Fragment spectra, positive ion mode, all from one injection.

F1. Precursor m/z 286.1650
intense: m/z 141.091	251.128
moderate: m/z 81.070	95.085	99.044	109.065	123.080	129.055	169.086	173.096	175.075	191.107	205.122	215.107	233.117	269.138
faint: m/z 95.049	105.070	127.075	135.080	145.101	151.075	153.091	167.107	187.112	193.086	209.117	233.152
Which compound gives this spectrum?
Ion formula C14H24NO5+; adduct and structure open. Estimated probability 1.00. RT = 4.8 min.
Assigned peaks: 269.138 = C14H21O5+ (loss of NH3); 251.128 = C14H19O4+ (loss of H2O + NH3); 233.117 = C14H17O3+ (loss of 2 H2O + NH3); 215.107 = C14H15O2+ (loss of H9NO3); 209.117 = C12H17O3+ (loss of C2H7NO2); 205.122 = C13H17O2+ (loss of CH7NO3); 193.086 = C11H13O3+ (loss of C3H11NO2); 191.107 = C12H15O2+ (loss of C2H9NO3); 187.112 = C13H15O+ (loss of CH9NO4); 175.075 = C11H11O2+ (loss of C3H13NO3); 173.096 = C12H13O+ (loss of C2H11NO4); 169.086 = C9H13O3+ (loss of C5H11NO2); 167.107 = C10H15O2+ (loss of C4H9NO3); 153.091 = C9H13O2+ (loss of C5H11NO3); 151.075 = C9H11O2+ (loss of C5H13NO3); 141.091 = C8H13O2+ (loss of C6H11NO3); 129.055 = C6H9O3+ (loss of C8H15NO2); 127.075 = C7H11O2+ (loss of C7H13NO3); 109.065 = C7H9O+ (loss of C7H15NO4); 105.070 = C8H9+ (loss of C6H15NO5); 99.044 = C5H7O2+ (loss of C9H17NO3); 95.085 = C7H11+ (loss of C7H13NO5); 95.049 = C6H7O+ (loss of C8H17NO4); 81.070 = C6H9+

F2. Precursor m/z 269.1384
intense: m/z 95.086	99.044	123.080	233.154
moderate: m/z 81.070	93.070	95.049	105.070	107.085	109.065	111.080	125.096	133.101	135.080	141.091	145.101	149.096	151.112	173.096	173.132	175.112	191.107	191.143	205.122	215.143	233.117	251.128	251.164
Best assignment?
Ion formula C14H21O5+; adduct and structure open. Estimated probability 1.00. Possibly an in-source product of F1. RT = 4.8 min.
Assigned peaks: 251.128 = C14H19O4+ (loss of H2O); 233.117 = C14H17O3+ (loss of 2 H2O); 205.122 = C13H17O2+ (loss of CH2O2 + H2O); 191.143 = C13H19O+ (loss of CH2O4); 191.107 = C12H15O2+ (loss of C2H6O3); 175.112 = C12H15O+ (loss of C2H6O4); 173.132 = C13H17+ (loss of CH4O5); 173.096 = C12H13O+ (loss of C2H8O4); 151.112 = C10H15O+ (loss of C4H6O4); 141.091 = C8H13O2+ (loss of C6H8O3); 125.096 = C8H13O+ (loss of C6H8O4); 111.080 = C7H11O+ (loss of C7H10O4); 109.065 = C7H9O+ (loss of C7H12O4); 107.085 = C8H11+ (loss of C6H10O5); 105.070 = C8H9+ (loss of C6H12O5); 99.044 = C5H7O2+ (loss of C9H14O3); 95.086 = C7H11+ (loss of C7H10O5); 95.049 = C6H7O+ (loss of C8H14O4); 93.070 = C7H9+ (loss of C7H12O5); 81.070 = C6H9+ (loss of C8H12O5)

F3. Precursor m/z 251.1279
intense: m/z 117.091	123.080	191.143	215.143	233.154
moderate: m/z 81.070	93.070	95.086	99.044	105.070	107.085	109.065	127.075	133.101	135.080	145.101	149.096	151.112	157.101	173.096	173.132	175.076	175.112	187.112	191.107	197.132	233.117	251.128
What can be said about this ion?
Ion formula C14H19O4+; adduct and structure open. Estimated probability 1.00. RT = 4.8 min.
Assigned peaks: 251.128 = C14H19O4+ (precursor); 233.117 = C14H17O3+ (loss of H2O); 191.107 = C12H15O2+ (loss of C2H4O2); 187.112 = C13H15O+ (loss of CH2O2 + H2O); 175.112 = C12H15O+ (loss of C2H4O3); 175.076 = C11H11O2+ (loss of C3H8O2); 173.132 = C13H17+ (loss of CH2O4); 173.096 = C12H13O+ (loss of C2H6O3); 157.101 = C12H13+ (loss of C2H6O4); 151.112 = C10H15O+ (loss of C4H4O3); 127.075 = C7H11O2+ (loss of C7H8O2); 117.091 = C6H13O2+ (loss of C8H6O2); 109.065 = C7H9O+ (loss of C7H10O3); 107.085 = C8H11+ (loss of C6H8O4); 105.070 = C8H9+ (loss of C6H10O4); 99.044 = C5H7O2+ (loss of C9H12O2); 95.086 = C7H11+ (loss of C7H8O4); 93.070 = C7H9+ (loss of C7H10O4); 81.070 = C6H9+ (loss of C8H10O4)

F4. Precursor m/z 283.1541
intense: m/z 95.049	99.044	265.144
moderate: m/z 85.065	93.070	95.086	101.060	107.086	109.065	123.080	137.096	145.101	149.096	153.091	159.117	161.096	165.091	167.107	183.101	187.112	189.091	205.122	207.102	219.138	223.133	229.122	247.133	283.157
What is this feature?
Ion formula C15H23O5+; adduct and structure open. Estimated probability 1.00. RT = 4.8 min.
Assigned peaks: 283.157 = C15H23O5+ (precursor); 265.144 = C15H21O4+ (loss of H2O); 247.133 = C15H19O3+ (loss of 2 H2O); 229.122 = C15H17O2+ (loss of 3 H2O); 223.133 = C13H19O3+ (loss of C2H4O2); 219.138 = C14H19O2+ (loss of CH2O2 + H2O); 207.102 = C12H15O3+ (loss of C3H8O2); 205.122 = C13H17O2+ (loss of C2H6O3); 189.091 = C12H13O2+ (loss of C3H10O3); 187.112 = C13H15O+ (loss of C2H8O4); 183.101 = C10H15O3+ (loss of C5H8O2); 167.107 = C10H15O2+ (loss of C5H8O3); 165.091 = C10H13O2+ (loss of C5H10O3); 161.096 = C11H13O+ (loss of C4H10O4); 159.117 = C12H15+ (loss of C3H8O5); 153.091 = C9H13O2+ (loss of C6H10O3); 137.096 = C9H13O+ (loss of C6H10O4); 109.065 = C7H9O+ (loss of C8H14O4); 107.086 = C8H11+ (loss of C7H12O5); 101.060 = C5H9O2+ (loss of C10H14O3); 99.044 = C5H7O2+ (loss of C10H16O3); 95.086 = C7H11+ (loss of C8H12O5); 95.049 = C6H7O+ (loss of C9H16O4); 93.070 = C7H9+ (loss of C8H14O5); 85.065 = C5H9O+ (loss of C10H14O4)

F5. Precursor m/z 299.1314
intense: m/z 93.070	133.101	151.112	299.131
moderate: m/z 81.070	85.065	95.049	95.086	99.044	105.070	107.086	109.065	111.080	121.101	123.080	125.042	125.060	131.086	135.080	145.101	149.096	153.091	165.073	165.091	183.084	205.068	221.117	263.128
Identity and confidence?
Ion formula C15H23O4S+; adduct and structure open. Estimated probability 0.97. RT = 4.8 min.
Assigned peaks: 299.131 = C15H23O4S+ (precursor); 263.128 = C15H19O4+ (loss of H4S); 221.117 = C13H17O3+ (loss of C2H6OS); 205.068 = C12H13OS+ (loss of C3H10O3); 183.084 = C10H15OS+ (loss of C5H8O3); 165.091 = C10H13O2+ (loss of C5H10O2S); 165.073 = C10H13S+ (loss of C5H10O4); 153.091 = C9H13O2+ (loss of C6H10O2S); 151.112 = C10H15O+ (loss of C5H8O3S); 131.086 = C10H11+ (loss of C5H12O4S); 125.060 = C7H9O2+ (loss of C8H14O2S); 125.042 = C7H9S+ (loss of C8H14O4); 111.080 = C7H11O+ (loss of C8H12O3S); 109.065 = C7H9O+ (loss of C8H14O3S); 107.086 = C8H11+ (loss of C7H12O4S); 105.070 = C8H9+ (loss of C7H14O4S); 99.044 = C5H7O2+; 95.086 = C7H11+; 95.049 = C6H7O+; 93.070 = C7H9+; 85.065 = C5H9O+; 81.070 = C6H9+

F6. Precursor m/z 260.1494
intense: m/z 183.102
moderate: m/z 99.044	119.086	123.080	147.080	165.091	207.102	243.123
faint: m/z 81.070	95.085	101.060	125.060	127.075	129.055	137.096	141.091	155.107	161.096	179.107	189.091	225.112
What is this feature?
C12H22NO5+; most likely C12H18O5 as [M+NH4]+. No structure assigned. Estimated probability 0.98. RT = 4.8 min.
Assigned peaks: 243.123 = C12H19O5+ (loss of NH3); 225.112 = C12H17O4+ (loss of H2O + NH3); 207.102 = C12H15O3+ (loss of 2 H2O + NH3); 183.102 = C10H15O3+ (loss of C2H7NO2); 179.107 = C11H15O2+ (loss of CH7NO3); 165.091 = C10H13O2+ (loss of C2H9NO3); 161.096 = C11H13O+ (loss of CH9NO4); 155.107 = C9H15O2+ (loss of C3H7NO3); 147.080 = C10H11O+ (loss of C2H11NO4); 137.096 = C9H13O+ (loss of C3H9NO4); 127.075 = C7H11O2+ (loss of C5H11NO3); 125.060 = C7H9O2+ (loss of C5H13NO3); 119.086 = C9H11+ (loss of C3H11NO5); 101.060 = C5H9O2+ (loss of C7H13NO3); 99.044 = C5H7O2+ (loss of C7H15NO3); 95.085 = C7H11+ (loss of C5H11NO5)
Possible structures for C12H18O5 [M+NH4]+ (probability): 14% [(5R,10S)-10-methyl-2,7-dioxooxecan-5-yl] acetate, CC(=O)OC1CCC(=O)OC(C)CCC(=O)C1; 86% none of these

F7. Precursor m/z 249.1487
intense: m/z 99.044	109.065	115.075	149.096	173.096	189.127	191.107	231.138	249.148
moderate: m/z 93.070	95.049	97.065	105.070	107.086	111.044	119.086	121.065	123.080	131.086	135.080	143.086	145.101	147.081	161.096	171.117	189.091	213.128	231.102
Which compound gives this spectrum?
Ion formula C15H21O3+; adduct and structure open. Estimated probability 1.00. RT = 4.9 min.
Assigned peaks: 249.148 = C15H21O3+ (precursor); 231.138 = C15H19O2+ (loss of H2O); 213.128 = C15H17O+ (loss of 2 H2O); 191.107 = C12H15O2+ (loss of C3H6O); 189.127 = C13H17O+ (loss of C2H4O2); 189.091 = C12H13O2+ (loss of C3H8O); 173.096 = C12H13O+ (loss of C3H8O2); 171.117 = C13H15+ (loss of C2H6O3); 161.096 = C11H13O+ (loss of C4H8O2); 147.081 = C10H11O+ (loss of C5H10O2); 143.086 = C11H11+ (loss of C4H10O3); 131.086 = C10H11+ (loss of C5H10O3); 121.065 = C8H9O+ (loss of C7H12O2); 119.086 = C9H11+ (loss of C6H10O3); 115.075 = C6H11O2+ (loss of C9H10O); 111.044 = C6H7O2+ (loss of C9H14O); 109.065 = C7H9O+ (loss of C8H12O2); 107.086 = C8H11+ (loss of C7H10O3); 105.070 = C8H9+ (loss of C7H12O3); 99.044 = C5H7O2+ (loss of C10H14O); 97.065 = C6H9O+ (loss of C9H12O2); 95.049 = C6H7O+ (loss of C9H14O2); 93.070 = C7H9+ (loss of C8H12O3)

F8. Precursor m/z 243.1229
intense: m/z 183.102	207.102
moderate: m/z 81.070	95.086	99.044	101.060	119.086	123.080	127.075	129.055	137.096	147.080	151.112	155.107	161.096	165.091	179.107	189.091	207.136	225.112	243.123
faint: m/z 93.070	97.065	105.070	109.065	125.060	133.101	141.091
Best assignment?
Ion formula C12H19O5+; adduct and structure open. Estimated probability 1.00. RT = 4.9 min.
Assigned peaks: 243.123 = C12H19O5+ (precursor); 225.112 = C12H17O4+ (loss of H2O); 207.102 = C12H15O3+ (loss of 2 H2O); 189.091 = C12H13O2+ (loss of 3 H2O); 183.102 = C10H15O3+ (loss of C2H4O2); 179.107 = C11H15O2+ (loss of CH2O2 + H2O); 165.091 = C10H13O2+ (loss of C2H6O3); 161.096 = C11H13O+ (loss of CH6O4); 155.107 = C9H15O2+ (loss of C3H4O3); 151.112 = C10H15O+ (loss of C2H4O4); 147.080 = C10H11O+ (loss of C2H8O4); 141.091 = C8H13O2+ (loss of C4H6O3); 137.096 = C9H13O+ (loss of C3H6O4); 129.055 = C6H9O3+ (loss of C6H10O2); 127.075 = C7H11O2+ (loss of C5H8O3); 125.060 = C7H9O2+ (loss of C5H10O3); 119.086 = C9H11+ (loss of C3H8O5); 109.065 = C7H9O+ (loss of C5H10O4); 105.070 = C8H9+ (loss of C4H10O5); 101.060 = C5H9O2+ (loss of C7H10O3); 99.044 = C5H7O2+ (loss of C7H12O3); 97.065 = C6H9O+ (loss of C6H10O4); 95.086 = C7H11+ (loss of C5H8O5); 93.070 = C7H9+ (loss of C5H10O5); 81.070 = C6H9+ (loss of C6H10O5)

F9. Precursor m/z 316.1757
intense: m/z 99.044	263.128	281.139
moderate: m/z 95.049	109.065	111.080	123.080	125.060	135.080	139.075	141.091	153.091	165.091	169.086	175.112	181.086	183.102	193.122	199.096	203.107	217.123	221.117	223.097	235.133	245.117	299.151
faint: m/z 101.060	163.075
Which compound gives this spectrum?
C15H26NO6+; most likely C15H22O6 as [M+NH4]+. No structure assigned. Estimated probability 0.97. RT = 4.9 min.
Assigned peaks: 281.139 = C15H21O5+ (loss of H2O + NH3); 263.128 = C15H19O4+ (loss of 2 H2O + NH3); 245.117 = C15H17O3+ (loss of H9NO3); 235.133 = C14H19O3+ (loss of CH7NO3); 223.097 = C12H15O4+ (loss of C3H11NO2); 221.117 = C13H17O3+ (loss of C2H9NO3); 217.123 = C14H17O2+ (loss of CH9NO4); 203.107 = C13H15O2+ (loss of C2H11NO4); 199.096 = C10H15O4+ (loss of C5H11NO2); 193.122 = C12H17O2+ (loss of C3H9NO4); 183.102 = C10H15O3+ (loss of C5H11NO3); 181.086 = C10H13O3+ (loss of C5H13NO3); 175.112 = C12H15O+ (loss of C3H11NO5); 169.086 = C9H13O3+ (loss of C6H13NO3); 165.091 = C10H13O2+ (loss of C5H13NO4); 163.075 = C10H11O2+ (loss of C5H15NO4); 153.091 = C9H13O2+ (loss of C6H13NO4); 141.091 = C8H13O2+ (loss of C7H13NO4); 139.075 = C8H11O2+ (loss of C7H15NO4); 125.060 = C7H9O2+ (loss of C8H17NO4); 111.080 = C7H11O+; 109.065 = C7H9O+; 101.060 = C5H9O2+; 99.044 = C5H7O2+; 95.049 = C6H7O+

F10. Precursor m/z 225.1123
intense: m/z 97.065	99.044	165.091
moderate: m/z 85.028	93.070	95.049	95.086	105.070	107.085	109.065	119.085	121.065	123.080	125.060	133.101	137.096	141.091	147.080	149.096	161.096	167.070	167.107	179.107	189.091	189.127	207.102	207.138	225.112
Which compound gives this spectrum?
Ion formula C12H17O4+; adduct and structure open. Estimated probability 1.00. RT = 4.9 min.
Assigned peaks: 225.112 = C12H17O4+ (precursor); 207.102 = C12H15O3+ (loss of H2O); 189.091 = C12H13O2+ (loss of 2 H2O); 179.107 = C11H15O2+ (loss of CH2O2); 167.107 = C10H15O2+ (loss of C2H2O2); 167.070 = C9H11O3+ (loss of C3H6O); 165.091 = C10H13O2+ (loss of C2H4O2); 161.096 = C11H13O+ (loss of CH2O2 + H2O); 147.080 = C10H11O+ (loss of C2H6O3); 141.091 = C8H13O2+ (loss of C4H4O2); 137.096 = C9H13O+ (loss of C3H4O3); 125.060 = C7H9O2+ (loss of C5H8O2); 121.065 = C8H9O+ (loss of C4H8O3); 119.085 = C9H11+ (loss of C3H6O4); 109.065 = C7H9O+ (loss of C5H8O3); 107.085 = C8H11+ (loss of C4H6O4); 105.070 = C8H9+ (loss of C4H8O4); 99.044 = C5H7O2+ (loss of C7H10O2); 97.065 = C6H9O+ (loss of C6H8O3); 95.086 = C7H11+ (loss of C5H6O4); 95.049 = C6H7O+ (loss of C6H10O3); 93.070 = C7H9+ (loss of C5H8O4); 85.028 = C4H5O2+ (loss of C8H12O2)

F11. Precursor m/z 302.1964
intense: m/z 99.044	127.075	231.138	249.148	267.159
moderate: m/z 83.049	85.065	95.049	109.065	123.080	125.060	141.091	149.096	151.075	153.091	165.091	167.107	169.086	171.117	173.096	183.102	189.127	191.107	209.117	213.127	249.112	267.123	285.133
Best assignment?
Ion formula C15H28NO5+; adduct and structure open. Estimated probability 0.99. RT = 4.9 min.
Assigned peaks: 267.159 = C15H23O4+ (loss of H2O + NH3); 249.148 = C15H21O3+ (loss of 2 H2O + NH3); 231.138 = C15H19O2+ (loss of H9NO3); 213.127 = C15H17O+ (loss of H11NO4); 209.117 = C12H17O3+ (loss of C3H11NO2); 191.107 = C12H15O2+ (loss of C3H13NO3); 189.127 = C13H17O+ (loss of C2H11NO4); 183.102 = C10H15O3+ (loss of C5H13NO2); 173.096 = C12H13O+ (loss of C3H15NO4); 171.117 = C13H15+ (loss of C2H13NO5); 169.086 = C9H13O3+ (loss of C6H15NO2); 167.107 = C10H15O2+ (loss of C5H13NO3); 165.091 = C10H13O2+ (loss of C5H15NO3); 153.091 = C9H13O2+ (loss of C6H15NO3); 151.075 = C9H11O2+ (loss of C6H17NO3); 141.091 = C8H13O2+ (loss of C7H15NO3); 127.075 = C7H11O2+ (loss of C8H17NO3); 125.060 = C7H9O2+ (loss of C8H19NO3); 109.065 = C7H9O+ (loss of C8H19NO4); 99.044 = C5H7O2+; 95.049 = C6H7O+; 85.065 = C5H9O+; 83.049 = C5H7O+

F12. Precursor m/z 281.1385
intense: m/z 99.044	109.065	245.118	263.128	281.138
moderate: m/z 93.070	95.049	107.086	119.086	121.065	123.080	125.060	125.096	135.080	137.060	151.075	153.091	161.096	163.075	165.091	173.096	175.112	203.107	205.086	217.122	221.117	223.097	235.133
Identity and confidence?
Ion formula C15H21O5+; adduct and structure open. Estimated probability 1.00. RT = 4.9 min.
Assigned peaks: 281.138 = C15H21O5+ (precursor); 263.128 = C15H19O4+ (loss of H2O); 245.118 = C15H17O3+ (loss of 2 H2O); 235.133 = C14H19O3+ (loss of CH2O2); 223.097 = C12H15O4+ (loss of C3H6O); 221.117 = C13H17O3+ (loss of C2H4O2); 217.122 = C14H17O2+ (loss of CH2O2 + H2O); 205.086 = C12H13O3+ (loss of C3H8O2); 203.107 = C13H15O2+ (loss of C2H6O3); 175.112 = C12H15O+ (loss of C3H6O4); 173.096 = C12H13O+ (loss of C3H8O4); 165.091 = C10H13O2+ (loss of C5H8O3); 163.075 = C10H11O2+ (loss of C5H10O3); 161.096 = C11H13O+ (loss of C4H8O4); 153.091 = C9H13O2+ (loss of C6H8O3); 151.075 = C9H11O2+ (loss of C6H10O3); 137.060 = C8H9O2+ (loss of C7H12O3); 125.096 = C8H13O+ (loss of C7H8O4); 125.060 = C7H9O2+ (loss of C8H12O3); 121.065 = C8H9O+ (loss of C7H12O4); 119.086 = C9H11+ (loss of C6H10O5); 109.065 = C7H9O+ (loss of C8H12O4); 107.086 = C8H11+ (loss of C7H10O5); 99.044 = C5H7O2+ (loss of C10H14O3); 95.049 = C6H7O+ (loss of C9H14O4); 93.070 = C7H9+ (loss of C8H12O5)

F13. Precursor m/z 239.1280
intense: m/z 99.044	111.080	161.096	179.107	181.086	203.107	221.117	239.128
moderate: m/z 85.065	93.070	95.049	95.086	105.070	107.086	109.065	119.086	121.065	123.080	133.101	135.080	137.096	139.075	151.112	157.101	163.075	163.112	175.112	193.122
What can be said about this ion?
C13H19O4+; most likely C13H18O4 as [M+H]+. No structure assigned. Estimated probability 0.82. RT = 4.9 min.
Assigned peaks: 239.128 = C13H19O4+ (precursor); 221.117 = C13H17O3+ (loss of H2O); 203.107 = C13H15O2+ (loss of 2 H2O); 193.122 = C12H17O2+ (loss of CH2O2); 181.086 = C10H13O3+ (loss of C3H6O); 179.107 = C11H15O2+ (loss of C2H4O2); 175.112 = C12H15O+ (loss of CH2O2 + H2O); 163.112 = C11H15O+ (loss of C2H4O3); 163.075 = C10H11O2+ (loss of C3H8O2); 161.096 = C11H13O+ (loss of C2H6O3); 157.101 = C12H13+ (loss of CH6O4); 151.112 = C10H15O+ (loss of C3H4O3); 139.075 = C8H11O2+ (loss of C5H8O2); 137.096 = C9H13O+ (loss of C4H6O3); 121.065 = C8H9O+ (loss of C5H10O3); 119.086 = C9H11+ (loss of C4H8O4); 111.080 = C7H11O+ (loss of C6H8O3); 109.065 = C7H9O+ (loss of C6H10O3); 107.086 = C8H11+ (loss of C5H8O4); 105.070 = C8H9+ (loss of C5H10O4); 99.044 = C5H7O2+ (loss of C8H12O2); 95.086 = C7H11+ (loss of C6H8O4); 95.049 = C6H7O+ (loss of C7H12O3); 93.070 = C7H9+ (loss of C6H10O4); 85.065 = C5H9O+ (loss of C8H10O3)

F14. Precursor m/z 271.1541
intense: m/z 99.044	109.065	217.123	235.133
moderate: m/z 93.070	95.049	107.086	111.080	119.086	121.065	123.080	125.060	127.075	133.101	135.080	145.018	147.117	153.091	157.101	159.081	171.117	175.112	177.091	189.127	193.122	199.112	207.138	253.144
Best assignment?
Ion formula C14H23O5+; adduct and structure open. Estimated probability 1.00. RT = 4.9 min.
Assigned peaks: 253.144 = C14H21O4+ (loss of H2O); 235.133 = C14H19O3+ (loss of 2 H2O); 217.123 = C14H17O2+ (loss of 3 H2O); 207.138 = C13H19O2+ (loss of CH2O2 + H2O); 199.112 = C14H15O+ (loss of H8O4); 193.122 = C12H17O2+ (loss of C2H6O3); 189.127 = C13H17O+ (loss of CH6O4); 177.091 = C11H13O2+ (loss of C3H10O3); 175.112 = C12H15O+ (loss of C2H8O4); 171.117 = C13H15+ (loss of CH8O5); 159.081 = C11H11O+ (loss of C3H12O4); 157.101 = C12H13+ (loss of C2H10O5); 153.091 = C9H13O2+ (loss of C5H10O3); 147.117 = C11H15+ (loss of C3H8O5); 127.075 = C7H11O2+ (loss of C7H12O3); 125.060 = C7H9O2+ (loss of C7H14O3); 121.065 = C8H9O+ (loss of C6H14O4); 119.086 = C9H11+ (loss of C5H12O5); 111.080 = C7H11O+ (loss of C7H12O4); 109.065 = C7H9O+ (loss of C7H14O4); 107.086 = C8H11+ (loss of C6H12O5); 99.044 = C5H7O2+ (loss of C9H16O3); 95.049 = C6H7O+ (loss of C8H16O4); 93.070 = C7H9+ (loss of C7H14O5)

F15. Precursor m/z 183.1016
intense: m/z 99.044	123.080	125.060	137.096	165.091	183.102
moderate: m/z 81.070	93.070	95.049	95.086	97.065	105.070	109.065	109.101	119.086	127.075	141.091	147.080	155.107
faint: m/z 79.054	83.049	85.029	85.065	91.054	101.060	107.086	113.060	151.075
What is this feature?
Ion formula C10H15O3+; adduct and structure open. Estimated probability 1.00. RT = 4.9 min.
Assigned peaks: 183.102 = C10H15O3+ (precursor); 165.091 = C10H13O2+ (loss of H2O); 155.107 = C9H15O2+ (loss of CO); 151.075 = C9H11O2+ (loss of CH4O); 147.080 = C10H11O+ (loss of 2 H2O); 141.091 = C8H13O2+ (loss of C2H2O); 137.096 = C9H13O+ (loss of CH2O2); 127.075 = C7H11O2+ (loss of C3H4O); 125.060 = C7H9O2+ (loss of C3H6O); 119.086 = C9H11+ (loss of CH2O2 + H2O); 109.101 = C8H13+ (loss of C2H2O3); 109.065 = C7H9O+ (loss of C3H6O2); 105.070 = C8H9+ (loss of C2H6O3); 99.044 = C5H7O2+ (loss of C5H8O); 97.065 = C6H9O+ (loss of C4H6O2); 95.086 = C7H11+ (loss of C3H4O3); 95.049 = C6H7O+ (loss of C4H8O2); 93.070 = C7H9+ (loss of C3H6O3); 83.049 = C5H7O+ (loss of C5H8O2); 81.070 = C6H9+ (loss of C4H6O3); 79.054 = C6H7+ (loss of C4H8O3)

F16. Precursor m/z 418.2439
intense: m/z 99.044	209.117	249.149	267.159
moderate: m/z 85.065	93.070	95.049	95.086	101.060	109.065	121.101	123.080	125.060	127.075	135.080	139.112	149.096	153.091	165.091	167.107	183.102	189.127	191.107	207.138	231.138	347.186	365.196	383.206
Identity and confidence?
C20H36NO8+; most likely C20H32O8 as [M+NH4]+. No structure assigned. Estimated probability 0.96. RT = 4.9 min.
Assigned peaks: 383.206 = C20H31O7+ (loss of H2O + NH3); 365.196 = C20H29O6+ (loss of 2 H2O + NH3); 347.186 = C20H27O5+ (loss of H9NO3); 267.159 = C15H23O4+ (loss of C5H13NO4); 209.117 = C12H17O3+; 207.138 = C13H19O2+; 191.107 = C12H15O2+; 189.127 = C13H17O+; 183.102 = C10H15O3+; 167.107 = C10H15O2+; 165.091 = C10H13O2+; 153.091 = C9H13O2+; 139.112 = C9H15O+; 127.075 = C7H11O2+; 125.060 = C7H9O2+; 109.065 = C7H9O+; 101.060 = C5H9O2+; 99.044 = C5H7O2+; 95.086 = C7H11+; 95.049 = C6H7O+; 93.070 = C7H9+; 85.065 = C5H9O+

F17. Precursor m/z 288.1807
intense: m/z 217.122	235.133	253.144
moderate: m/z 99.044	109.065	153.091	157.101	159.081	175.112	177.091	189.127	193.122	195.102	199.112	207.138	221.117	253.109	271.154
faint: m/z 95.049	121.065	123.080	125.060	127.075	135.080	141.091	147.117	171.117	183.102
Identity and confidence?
C14H26NO5+; most likely C14H22O5 as [M+NH4]+. No structure assigned. Estimated probability 0.97. RT = 4.9 min.
Assigned peaks: 271.154 = C14H23O5+ (loss of NH3); 253.144 = C14H21O4+ (loss of H2O + NH3); 235.133 = C14H19O3+ (loss of 2 H2O + NH3); 221.117 = C13H17O3+ (loss of CH9NO2); 217.122 = C14H17O2+ (loss of H9NO3); 207.138 = C13H19O2+ (loss of CH7NO3); 199.112 = C14H15O+ (loss of H11NO4); 195.102 = C11H15O3+ (loss of C3H11NO2); 193.122 = C12H17O2+ (loss of C2H9NO3); 189.127 = C13H17O+ (loss of CH9NO4); 183.102 = C10H15O3+ (loss of C4H11NO2); 177.091 = C11H13O2+ (loss of C3H13NO3); 175.112 = C12H15O+ (loss of C2H11NO4); 171.117 = C13H15+ (loss of CH11NO5); 159.081 = C11H11O+ (loss of C3H15NO4); 157.101 = C12H13+ (loss of C2H13NO5); 153.091 = C9H13O2+ (loss of C5H13NO3); 147.117 = C11H15+ (loss of C3H11NO5); 141.091 = C8H13O2+ (loss of C6H13NO3); 127.075 = C7H11O2+ (loss of C7H15NO3); 125.060 = C7H9O2+ (loss of C7H17NO3); 121.065 = C8H9O+ (loss of C6H17NO4); 109.065 = C7H9O+ (loss of C7H17NO4); 99.044 = C5H7O2+ (loss of C9H19NO3); 95.049 = C6H7O+ (loss of C8H19NO4)

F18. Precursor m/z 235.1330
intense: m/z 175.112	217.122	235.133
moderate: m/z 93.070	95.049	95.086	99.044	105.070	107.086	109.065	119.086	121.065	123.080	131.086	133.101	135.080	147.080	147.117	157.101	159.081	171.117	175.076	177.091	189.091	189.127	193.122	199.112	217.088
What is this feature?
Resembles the [M+H-2H2O]+ spectrum of Dihydroartemisinin (CC1CCC2C(C)C(O)OC3OC4(C)CCC1C32OO4, m/z 249.1485); the precursor differs by -CH2. Ion formula C14H19O3+. The scaffold is a hypothesis. Possibly an in-source product of F12. RT = 4.9 min.
Assigned peaks: 235.133 = C14H19O3+ (precursor); 217.122 = C14H17O2+ (loss of H2O); 199.112 = C14H15O+ (loss of 2 H2O); 189.127 = C13H17O+ (loss of CH2O2); 177.091 = C11H13O2+ (loss of C3H6O); 175.112 = C12H15O+ (loss of C2H4O2); 171.117 = C13H15+ (loss of CH2O2 + H2O); 159.081 = C11H11O+ (loss of C3H8O2); 157.101 = C12H13+ (loss of C2H6O3); 147.117 = C11H15+ (loss of C3H4O3); 147.080 = C10H11O+ (loss of C4H8O2); 131.086 = C10H11+ (loss of C4H8O3); 121.065 = C8H9O+ (loss of C6H10O2); 119.086 = C9H11+ (loss of C5H8O3); 109.065 = C7H9O+ (loss of C7H10O2); 107.086 = C8H11+ (loss of C6H8O3); 105.070 = C8H9+ (loss of C6H10O3); 95.086 = C7H11+ (loss of C7H8O3); 95.049 = C6H7O+ (loss of C8H12O2); 93.070 = C7H9+ (loss of C7H10O3)

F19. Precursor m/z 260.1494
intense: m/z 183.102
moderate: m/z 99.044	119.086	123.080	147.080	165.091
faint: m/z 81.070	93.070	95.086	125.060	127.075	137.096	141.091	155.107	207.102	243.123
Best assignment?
Ion formula C12H22NO5+; adduct and structure open. Estimated probability 1.00. RT = 4.9 min.
Assigned peaks: 243.123 = C12H19O5+ (loss of NH3); 183.102 = C10H15O3+ (loss of C2H7NO2); 165.091 = C10H13O2+ (loss of C2H9NO3); 155.107 = C9H15O2+ (loss of C3H7NO3); 147.080 = C10H11O+ (loss of C2H11NO4); 137.096 = C9H13O+ (loss of C3H9NO4); 127.075 = C7H11O2+ (loss of C5H11NO3); 125.060 = C7H9O2+ (loss of C5H13NO3); 119.086 = C9H11+ (loss of C3H11NO5); 99.044 = C5H7O2+ (loss of C7H15NO3); 95.086 = C7H11+ (loss of C5H11NO5); 81.070 = C6H9+ (loss of C6H13NO5)

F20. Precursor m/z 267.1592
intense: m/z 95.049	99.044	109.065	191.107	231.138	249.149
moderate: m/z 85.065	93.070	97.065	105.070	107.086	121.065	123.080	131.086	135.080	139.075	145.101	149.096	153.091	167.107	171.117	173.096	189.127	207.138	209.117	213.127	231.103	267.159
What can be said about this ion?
Ion formula C15H23O4+; adduct and structure open. Estimated probability 1.00. RT = 4.9 min.
Assigned peaks: 267.159 = C15H23O4+ (precursor); 249.149 = C15H21O3+ (loss of H2O); 231.138 = C15H19O2+ (loss of 2 H2O); 213.127 = C15H17O+ (loss of 3 H2O); 209.117 = C12H17O3+ (loss of C3H6O); 207.138 = C13H19O2+ (loss of C2H4O2); 191.107 = C12H15O2+ (loss of C3H8O2); 189.127 = C13H17O+ (loss of C2H6O3); 173.096 = C12H13O+ (loss of C3H10O3); 171.117 = C13H15+ (loss of C2H8O4); 167.107 = C10H15O2+ (loss of C5H8O2); 153.091 = C9H13O2+ (loss of C6H10O2); 139.075 = C8H11O2+ (loss of C7H12O2); 131.086 = C10H11+ (loss of C5H12O4); 121.065 = C8H9O+ (loss of C7H14O3); 109.065 = C7H9O+ (loss of C8H14O3); 107.086 = C8H11+ (loss of C7H12O4); 105.070 = C8H9+ (loss of C7H14O4); 99.044 = C5H7O2+ (loss of C10H16O2); 97.065 = C6H9O+ (loss of C9H14O3); 95.049 = C6H7O+ (loss of C9H16O3); 93.070 = C7H9+ (loss of C8H14O4); 85.065 = C5H9O+ (loss of C10H14O3)

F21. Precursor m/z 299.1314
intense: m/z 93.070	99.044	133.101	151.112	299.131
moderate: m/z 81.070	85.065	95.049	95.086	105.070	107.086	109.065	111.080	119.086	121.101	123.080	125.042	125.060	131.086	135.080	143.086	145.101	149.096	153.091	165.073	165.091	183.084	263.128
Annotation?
Ion formula C15H23O4S+; adduct and structure open. Estimated probability 0.97. RT = 4.9 min.
Assigned peaks: 299.131 = C15H23O4S+ (precursor); 263.128 = C15H19O4+ (loss of H4S); 183.084 = C10H15OS+ (loss of C5H8O3); 165.091 = C10H13O2+ (loss of C5H10O2S); 165.073 = C10H13S+ (loss of C5H10O4); 153.091 = C9H13O2+ (loss of C6H10O2S); 151.112 = C10H15O+ (loss of C5H8O3S); 143.086 = C11H11+ (loss of C4H12O4S); 131.086 = C10H11+ (loss of C5H12O4S); 125.060 = C7H9O2+ (loss of C8H14O2S); 125.042 = C7H9S+ (loss of C8H14O4); 119.086 = C9H11+ (loss of C6H12O4S); 111.080 = C7H11O+ (loss of C8H12O3S); 109.065 = C7H9O+ (loss of C8H14O3S); 107.086 = C8H11+ (loss of C7H12O4S); 105.070 = C8H9+ (loss of C7H14O4S); 99.044 = C5H7O2+; 95.086 = C7H11+; 95.049 = C6H7O+; 93.070 = C7H9+; 85.065 = C5H9O+; 81.070 = C6H9+

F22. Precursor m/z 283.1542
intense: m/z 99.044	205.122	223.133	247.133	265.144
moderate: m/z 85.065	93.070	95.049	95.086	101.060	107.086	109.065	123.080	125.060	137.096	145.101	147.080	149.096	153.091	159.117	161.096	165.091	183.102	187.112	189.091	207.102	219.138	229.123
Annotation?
Ion formula C15H23O5+; adduct and structure open. Estimated probability 1.00. RT = 4.9 min.
Assigned peaks: 265.144 = C15H21O4+ (loss of H2O); 247.133 = C15H19O3+ (loss of 2 H2O); 229.123 = C15H17O2+ (loss of 3 H2O); 223.133 = C13H19O3+ (loss of C2H4O2); 219.138 = C14H19O2+ (loss of CH2O2 + H2O); 207.102 = C12H15O3+ (loss of C3H8O2); 205.122 = C13H17O2+ (loss of C2H6O3); 189.091 = C12H13O2+ (loss of C3H10O3); 187.112 = C13H15O+ (loss of C2H8O4); 183.102 = C10H15O3+ (loss of C5H8O2); 165.091 = C10H13O2+ (loss of C5H10O3); 161.096 = C11H13O+ (loss of C4H10O4); 159.117 = C12H15+ (loss of C3H8O5); 153.091 = C9H13O2+ (loss of C6H10O3); 147.080 = C10H11O+ (loss of C5H12O4); 137.096 = C9H13O+ (loss of C6H10O4); 125.060 = C7H9O2+ (loss of C8H14O3); 109.065 = C7H9O+ (loss of C8H14O4); 107.086 = C8H11+ (loss of C7H12O5); 101.060 = C5H9O2+ (loss of C10H14O3); 99.044 = C5H7O2+ (loss of C10H16O3); 95.086 = C7H11+ (loss of C8H12O5); 95.049 = C6H7O+ (loss of C9H16O4); 93.070 = C7H9+ (loss of C8H14O5); 85.065 = C5H9O+ (loss of C10H14O4)

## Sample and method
Source given for the study: environmental samples
Mass spectrometer: Q Exactive
Study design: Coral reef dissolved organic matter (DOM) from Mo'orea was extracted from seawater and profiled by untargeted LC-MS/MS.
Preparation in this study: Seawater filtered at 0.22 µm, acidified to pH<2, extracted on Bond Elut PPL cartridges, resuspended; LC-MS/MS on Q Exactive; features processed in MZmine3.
Method: Q Exactive LC-MS/MS, PPL extract
Setting: coral reef, Mo'orea
Material: seawater DOM (PPL extract)
Data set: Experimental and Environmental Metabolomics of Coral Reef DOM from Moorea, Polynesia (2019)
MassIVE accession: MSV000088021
